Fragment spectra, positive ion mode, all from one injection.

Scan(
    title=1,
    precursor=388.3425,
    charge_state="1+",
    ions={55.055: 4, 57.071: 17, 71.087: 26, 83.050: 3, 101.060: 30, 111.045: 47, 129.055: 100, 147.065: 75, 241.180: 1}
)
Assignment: Best structure, with high confidence: Di(2-ethylhexyl) adipate, CCCCC(CC)COC(=O)CCCCC(=O)OCC(CC)CCCC (C22H42O4, [M+NH4]+). Class: Fatty Acyls. (p = 0.93). It comes off at 81.8 min.
Chance of each structure for C22H42O4 [M+NH4]+: Di(2-ethylhexyl) adipate, CCCCC(CC)COC(=O)CCCCC(=O)OCC(CC)CCCC, p=0.93; none of these, p=0.07
Assigned peaks: 147.065 C6H11O4+; 129.055 C6H9O3+; 111.045 C6H7O2+; 101.060 C5H9O2+; 71.087 C5H11+; 57.071 C4H9+ from *CCCC

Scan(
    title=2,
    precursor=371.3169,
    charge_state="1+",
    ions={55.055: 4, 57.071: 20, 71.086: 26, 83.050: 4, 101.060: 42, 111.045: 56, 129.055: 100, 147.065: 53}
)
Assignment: C22H42O4, seen as [M+H]+. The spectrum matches Di(2-ethylhexyl) adipate, CCCCC(CC)COC(=O)CCCCC(=O)OCC(CC)CCCC (MSI level 2). Regioisomers cannot be ruled out by MS2. Compound class: Lipids and lipid-like molecules / Fatty Acyls. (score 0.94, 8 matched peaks). It comes off at 81.9 min.
Assigned peaks: 147.065 C6H11O4+; 129.055 C6H9O3+; 111.045 C6H7O2+; 101.060 C5H9O2+; 83.050 C5H7O+; 71.086 C5H11+; 57.071 C4H9+ from *CCCC; 55.055 C4H7+

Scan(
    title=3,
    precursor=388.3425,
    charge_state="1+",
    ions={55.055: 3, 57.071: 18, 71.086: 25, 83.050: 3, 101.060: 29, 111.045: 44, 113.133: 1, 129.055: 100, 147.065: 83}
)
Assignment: Best structure, with high confidence: Di(2-ethylhexyl) adipate, CCCCC(CC)COC(=O)CCCCC(=O)OCC(CC)CCCC (C22H42O4, [M+NH4]+). Class: Fatty Acyls. (p = 0.93). It comes off at 81.9 min.
Chance of each structure for C22H42O4 [M+NH4]+: Di(2-ethylhexyl) adipate, CCCCC(CC)COC(=O)CCCCC(=O)OCC(CC)CCCC, p=0.93; none of these, p=0.07
Assigned peaks: 147.065 C6H11O4+; 129.055 C6H9O3+; 111.045 C6H7O2+; 101.060 C5H9O2+; 71.086 C5H11+; 57.071 C4H9+ from *CCCC

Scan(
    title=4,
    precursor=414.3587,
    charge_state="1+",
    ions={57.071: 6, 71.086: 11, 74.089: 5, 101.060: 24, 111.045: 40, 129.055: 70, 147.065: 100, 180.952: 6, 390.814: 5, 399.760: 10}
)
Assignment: Composition C24H48NO4+; not identified further. (p = 0.96). It comes off at 81.9 min.
Assigned peaks: 147.065 C6H11O4+; 129.055 C6H9O3+; 111.045 C6H7O2+; 101.060 C5H9O2+; 71.086 C5H11+; 57.071 C4H9+

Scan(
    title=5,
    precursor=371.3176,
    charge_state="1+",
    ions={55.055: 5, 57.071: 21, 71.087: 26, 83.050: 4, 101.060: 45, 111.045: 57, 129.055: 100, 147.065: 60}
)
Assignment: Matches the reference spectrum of Di(2-ethylhexyl) adipate. Formula C22H42O4, ion [M+H]+, structure CCCCC(CC)COC(=O)CCCCC(=O)OCC(CC)CCCC. Class: Fatty Acyls. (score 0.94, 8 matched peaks). It comes off at 81.9 min.
Assigned peaks: 147.065 C6H11O4+; 129.055 C6H9O3+; 111.045 C6H7O2+; 101.060 C5H9O2+; 83.050 C5H7O+; 71.087 C5H11+; 57.071 C4H9+ from *CCCC; 55.055 C4H7+

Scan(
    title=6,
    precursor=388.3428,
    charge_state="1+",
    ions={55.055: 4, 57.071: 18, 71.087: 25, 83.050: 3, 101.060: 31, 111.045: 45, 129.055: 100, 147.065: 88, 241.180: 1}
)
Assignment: Best structure, with high confidence: Di(2-ethylhexyl) adipate, CCCCC(CC)COC(=O)CCCCC(=O)OCC(CC)CCCC (C22H42O4, [M+NH4]+). Class: Fatty Acyls. (p = 0.93). It comes off at 81.9 min.
Chance of each structure for C22H42O4 [M+NH4]+: Di(2-ethylhexyl) adipate, CCCCC(CC)COC(=O)CCCCC(=O)OCC(CC)CCCC, p=0.93; none of these, p=0.07
Assigned peaks: 147.065 C6H11O4+; 129.055 C6H9O3+; 111.045 C6H7O2+; 101.060 C5H9O2+; 71.087 C5H11+; 57.071 C4H9+ from *CCCC; 55.055 C4H7+

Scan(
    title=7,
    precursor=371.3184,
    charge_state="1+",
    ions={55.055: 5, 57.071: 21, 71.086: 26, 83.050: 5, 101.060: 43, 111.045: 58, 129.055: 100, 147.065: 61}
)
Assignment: Putatively Di(2-ethylhexyl) adipate (C22H42O4, [M+H]+): CCCCC(CC)COC(=O)CCCCC(=O)OCC(CC)CCCC. Belongs to Lipids and lipid-like molecules > Fatty Acyls. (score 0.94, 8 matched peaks). It comes off at 81.9 min.
Assigned peaks: 147.065 C6H11O4+; 129.055 C6H9O3+; 111.045 C6H7O2+; 101.060 C5H9O2+; 83.050 C5H7O+; 71.086 C5H11+; 57.071 C4H9+ from *CCCC; 55.055 C4H7+

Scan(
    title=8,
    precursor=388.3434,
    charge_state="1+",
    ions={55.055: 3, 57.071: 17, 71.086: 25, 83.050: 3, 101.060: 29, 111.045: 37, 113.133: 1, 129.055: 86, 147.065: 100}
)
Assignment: Best structure, with high confidence: Di(2-ethylhexyl) adipate, CCCCC(CC)COC(=O)CCCCC(=O)OCC(CC)CCCC (C22H42O4, [M+NH4]+). Class: Fatty Acyls. (p = 0.93). It comes off at 81.9 min.
Chance of each structure for C22H42O4 [M+NH4]+: Di(2-ethylhexyl) adipate, CCCCC(CC)COC(=O)CCCCC(=O)OCC(CC)CCCC, p=0.93; none of these, p=0.07
Assigned peaks: 147.065 C6H11O4+; 129.055 C6H9O3+; 111.045 C6H7O2+; 101.060 C5H9O2+; 71.086 C5H11+; 57.071 C4H9+ from *CCCC

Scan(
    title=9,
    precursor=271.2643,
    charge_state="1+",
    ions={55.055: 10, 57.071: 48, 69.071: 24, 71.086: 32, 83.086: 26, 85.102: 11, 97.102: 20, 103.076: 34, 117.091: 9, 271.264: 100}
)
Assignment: Likely formula C17H34O2 ([M+H]+, ion C17H35O2+). Class: Fatty Acyls. (p = 0.96). It comes off at 81.9 min.
Chance of each structure for C17H34O2 [M+H]+: Methyl hexadecanoate, CCCCCCCCCCCCCCCC(=O)OC, p=0.37; none of these, p=0.63
Assigned peaks: 271.264 C17H35O2+ precursor; 117.091 C6H13O2+ (C11H22 lost); 103.076 C5H11O2+ (C12H24 lost); 97.102 C7H13+ (C10H22O2 lost); 85.102 C6H13+ (C11H22O2 lost); 83.086 C6H11+ (C11H24O2 lost); 71.086 C5H11+; 69.071 C5H9+; 57.071 C4H9+; 55.055 C4H7+

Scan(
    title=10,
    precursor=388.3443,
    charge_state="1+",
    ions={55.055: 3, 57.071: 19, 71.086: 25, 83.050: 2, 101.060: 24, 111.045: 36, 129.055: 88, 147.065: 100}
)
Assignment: Best structure, with high confidence: Di(2-ethylhexyl) adipate, CCCCC(CC)COC(=O)CCCCC(=O)OCC(CC)CCCC (C22H42O4, [M+NH4]+). Class: Fatty Acyls. (p = 0.93). It comes off at 82.0 min.
Chance of each structure for C22H42O4 [M+NH4]+: Di(2-ethylhexyl) adipate, CCCCC(CC)COC(=O)CCCCC(=O)OCC(CC)CCCC, p=0.93; none of these, p=0.07
Assigned peaks: 147.065 C6H11O4+; 129.055 C6H9O3+; 111.045 C6H7O2+; 101.060 C5H9O2+; 71.086 C5H11+; 57.071 C4H9+ from *CCCC

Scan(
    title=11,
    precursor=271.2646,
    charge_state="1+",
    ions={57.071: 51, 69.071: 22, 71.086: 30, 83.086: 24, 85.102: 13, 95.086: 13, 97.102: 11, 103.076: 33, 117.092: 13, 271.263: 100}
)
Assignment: Likely formula C17H34O2 ([M+H]+, ion C17H35O2+). Class: Fatty Acyls. (p = 0.96). It comes off at 82.0 min.
Chance of each structure for C17H34O2 [M+H]+: Methyl hexadecanoate, CCCCCCCCCCCCCCCC(=O)OC, p=0.37; none of these, p=0.63
Assigned peaks: 271.263 C17H35O2+ precursor; 117.092 C6H13O2+ (C11H22 lost); 103.076 C5H11O2+ (C12H24 lost); 97.102 C7H13+ (C10H22O2 lost); 95.086 C7H11+ (C10H24O2 lost); 85.102 C6H13+ (C11H22O2 lost); 83.086 C6H11+ (C11H24O2 lost); 71.086 C5H11+; 69.071 C5H9+; 57.071 C4H9+

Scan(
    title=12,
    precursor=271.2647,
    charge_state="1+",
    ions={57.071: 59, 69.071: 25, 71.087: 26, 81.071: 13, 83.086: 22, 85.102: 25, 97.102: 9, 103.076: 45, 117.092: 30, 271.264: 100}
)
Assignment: Likely formula C17H34O2 ([M+H]+, ion C17H35O2+). Class: Fatty Acyls. (p = 0.95). It comes off at 82.0 min.
Chance of each structure for C17H34O2 [M+H]+: Methyl hexadecanoate, CCCCCCCCCCCCCCCC(=O)OC, p=0.37; none of these, p=0.63
Assigned peaks: 271.264 C17H35O2+ precursor; 117.092 C6H13O2+ (C11H22 lost); 103.076 C5H11O2+ (C12H24 lost); 97.102 C7H13+ (C10H22O2 lost); 85.102 C6H13+ (C11H22O2 lost); 83.086 C6H11+ (C11H24O2 lost); 81.071 C6H9+ (C11H26O2 lost); 71.087 C5H11+; 69.071 C5H9+; 57.071 C4H9+

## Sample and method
Sample origin: Streptomyces coelicolor
MS platform: Diones UltiMate 3000
Preparation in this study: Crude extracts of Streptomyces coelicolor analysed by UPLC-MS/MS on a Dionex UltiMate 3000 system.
Data set: Streptomyces data August 2019
Accession: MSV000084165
